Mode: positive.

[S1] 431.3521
57.070 501 C4H9+
69.070 534 C5H9+
71.086 527 C5H11+
81.070 570 C6H9+
95.086 842 C7H11+
97.101 442 C7H13+
107.086 442 C8H11+
109.101 528 C8H13+
121.101 380
123.117 391 C9H15+
133.102 314
135.117 326 C10H15+
413.341 637 C28H45O2+
431.353 999 C28H47O3+ (precursor)
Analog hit: cholestan-6-oxo-3,5-diol (LMST01010126) | CC(C)CCCC(C)C1CCC2C3CC(=O)C4(O)CC(O)CCC4(C)C3CCC12C | [M+H-H2O]+ | delta +30.0106 | +CH2O. Ion formula C28H47O3+. Treat the relationship as a lead only. It comes off at 8.7 min.

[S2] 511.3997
57.071 99 C4H9+
71.086 112 C5H11+
81.070 885 C6H9+
99.045 103 C5H7O2+
99.081 144 C6H11O+
101.060 409 C5H9O2+
107.086 97 C8H11+
129.055 100 C6H9O3+
149.096 286 C10H13O+
163.112 335 C11H15O+
167.107 765 C10H15O2+
191.108 280 C12H15O2+
209.118 999 C12H17O3+
227.130 84
Ion formula probably C30H55O6+. Estimated probability 0.51. It comes off at 9.2 min.

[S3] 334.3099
57.070 231 C4H9+
67.055 137 C5H7+
69.070 171 C5H9+
81.070 282 C6H9+
83.086 54 C6H11+
93.070 69 C7H9+
95.085 347 C7H11+
97.101 45 C7H13+
107.086 81 C8H11+
109.101 202 C8H13+
121.102 46
123.117 45 C9H15+
135.117 83 C10H15+
334.311 999 C22H40NO+ (precursor)
The ion is C22H40NO+. Likely class: Fatty Acyls. Estimated probability 1.00. It comes off at 8.4 min.

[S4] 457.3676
81.070 247 C6H9+
95.086 447 C7H11+
107.086 189 C8H11+
109.102 391 C8H13+
121.101 318
123.117 335 C9H15+
147.117 189 C11H15+
149.097 192 C10H13O+
177.164 197 C13H21+
219.175 410
287.237 680 C20H31O+
301.253 233
439.359 333 C30H47O2+
457.368 999 C30H49O3+ (precursor)
Level 3: related to the [M+H]+ ion of 11-oxo-alpha-amyrin, CC1CCC2(C)CCC3(C)C(=CC(=O)C4C5(C)CCC(O)C(C)(C)C5CCC43C)C2C1C, with +O (+15.9949 Da). Formula C30H48O3, [M+H]+. The scaffold is a hypothesis. It comes off at 9.1 min.

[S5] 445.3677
57.070 412 C4H9+
69.070 550 C5H9+
71.086 555 C5H11+
81.070 700 C6H9+
83.086 360 C6H11+
85.101 370 C6H13+
95.086 858 C7H11+
97.101 384 C7H13+
107.086 405 C8H11+
109.101 481 C8H13+
145.101 531 C11H13+
409.347 648 C29H45O+
427.357 560 C29H47O2+
445.369 999 C29H49O3+ (precursor)
Level 3: related to the [M+H]+ ion of cholestan-6-oxo-3,5-diol (LMST01010126), CC(C)CCCC(C)C1CCC2C3CC(=O)C4(O)CC(O)CCC4(C)C3CCC12C, with +C2H2 (+26.0157 Da). That gives C29H48O3 ([M+H]+). Likely change: C2H2 more (two carbons and a double bond). Treat the relationship as a lead only. It comes off at 8.7 min.

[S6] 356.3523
55.055 395 C4H7+
57.070 661 C4H9+
69.070 978 C5H9+
71.086 541 C5H11+
81.070 542 C6H9+
83.086 999 C6H11+
85.101 341 C6H13+
95.086 412 C7H11+
97.101 936 C7H13+
111.117 446 C8H15+
121.101 301
303.305 129 C22H39+
338.341 164 C22H44NO+
356.355 576 C22H46NO2+ (precursor)
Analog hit: FA 22:1 | [M+H]+ | delta +17.0265 | +H3N. Ion formula C22H46NO2+. Most simply ammonia added, most simply the ammonium adduct of the same compound, position undetermined. The scaffold is a hypothesis. It comes off at 9.1 min.

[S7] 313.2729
57.034 203 C3H5O+
57.070 550 C4H9+
67.055 69 C5H7+
69.070 88 C5H9+
71.086 498 C5H11+
81.070 244 C6H9+
83.086 150 C6H11+
85.101 500 C6H13+
89.060 73
95.086 349 C7H11+
97.101 69 C7H13+
109.101 222 C8H13+
257.247 62 C16H33O2+
313.273 999 C19H37O3+ (precursor)
Lipid MG 16:0 (C19H38O4, [M+H-H2O]+); chains and positions are not fixed. Estimated probability 0.91. It comes off at 9.0 min.

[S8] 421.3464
95.086 159 C7H11+
109.101 96 C8H13+
119.086 76 C9H11+
121.101 141
133.102 65
135.117 53 C10H15+
159.117 82 C12H15+
173.133 302 C13H17+
175.148 172 C13H19+
191.180 131 C14H23+
199.148 85 C15H19+
217.159 999 C15H21O+
218.163 69
421.347 170 C30H45O+ (precursor)
The ion is C30H45O+. Estimated probability 0.98. It comes off at 9.4 min.

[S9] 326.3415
57.070 25 C4H9+
69.070 15 C5H9+
71.086 31 C5H11+
83.086 23 C6H11+
88.076 118 C4H10NO+
89.060 36
97.102 22 C7H13+
102.091 74 C5H12NO+
116.107 20 C6H14NO+
130.982 16
132.115 17
147.043 18
261.895 25
326.342 999 C21H44NO+ (precursor)
Ion C21H44NO+, likely [M+H]+ of C21H43NO; structure open. Estimated probability 0.90. It comes off at 9.3 min.
Possible structures for C21H43NO [M+H]+ (probability): henicosanamide, CCCCCCCCCCCCCCCCCCCCC(N)=O, p=0.34; none of these, p=0.66

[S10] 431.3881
57.070 442 C4H9+
69.070 474 C5H9+
71.086 413 C5H11+
81.070 423 C6H9+
83.086 346 C6H11+
85.101 297 C6H13+
95.086 691 C7H11+
107.086 284 C8H11+
109.101 437 C8H13+
133.101 335
147.117 271 C11H15+
159.117 484 C12H15+
395.369 612 C29H47+
413.380 999 C29H49O+
Ion C29H51O2+, likely [M+H]+ of C29H50O2; structure open. Estimated probability 0.95. It comes off at 8.6 min.
Possible structures for C29H50O2 [M+H]+ (probability): Stigmast-4-ene-3,6-diol, CCC(CCC(C)C1CCC2C3CC(O)C4=CC(O)CCC4(C)C3CCC12C)C(C)C, p=0.19; CCC(CCC(C)C1CCC2C3CC4OC45CC(O)CCC5(C)C3CCC12C)C(C)C, p=0.04; 24-Ethylcholest-14-ene-3,16-diol, CCC(CCC(C)C1C(O)C=C2C3CCC4CC(O)CCC4(C)C3CCC21C)C(C)C, p=0.04; none of these, p=0.73

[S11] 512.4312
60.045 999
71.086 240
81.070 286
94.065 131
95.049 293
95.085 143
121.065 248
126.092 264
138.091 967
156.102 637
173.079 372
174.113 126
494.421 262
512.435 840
Unknown. It comes off at 8.6 min.

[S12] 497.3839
55.055 213 C4H7+
57.070 474 C4H9+
69.070 237 C5H9+
71.086 350 C5H11+
81.070 297 C6H9+
83.086 999 C6H11+
95.086 390 C7H11+
97.101 183 C7H13+
109.101 221 C8H13+
111.081 367 C7H11O+
157.086 214 C8H13O3+
175.097 576 C8H15O4+
213.113 176 C11H17O4+
497.383 471 C29H53O6+ (precursor)
Ion formula probably C29H53O6+. Estimated probability 0.63. It comes off at 8.8 min.

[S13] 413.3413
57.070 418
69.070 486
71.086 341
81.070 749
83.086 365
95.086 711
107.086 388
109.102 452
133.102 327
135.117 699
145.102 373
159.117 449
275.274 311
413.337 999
No confident match or formula. It comes off at 8.8 min.

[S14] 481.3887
57.070 499 C4H9+
67.055 181 C5H7+
69.070 195 C5H9+
71.086 431 C5H11+
81.070 728 C6H9+
83.086 390 C6H11+
85.101 230 C6H13+
93.070 187 C7H9+
95.086 428 C7H11+
109.101 292 C8H13+
123.117 999 C9H15+
133.101 321
187.133 295 C10H19O3+
481.390 811 C29H53O5+ (precursor)
Ion formula probably C29H53O5+. Estimated probability 0.63. It comes off at 9.0 min.

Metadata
Organism: Homo sapiens
MS platform: Q Exactive
Preparation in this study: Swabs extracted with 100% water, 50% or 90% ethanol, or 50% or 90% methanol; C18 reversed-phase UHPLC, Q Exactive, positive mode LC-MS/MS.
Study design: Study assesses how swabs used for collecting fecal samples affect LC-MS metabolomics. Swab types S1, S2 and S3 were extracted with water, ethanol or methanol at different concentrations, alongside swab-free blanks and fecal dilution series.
Swab type: S3
Extract: 90% methanol
Method: C18 RP-UHPLC Q Exactive positive
Material: feces
Data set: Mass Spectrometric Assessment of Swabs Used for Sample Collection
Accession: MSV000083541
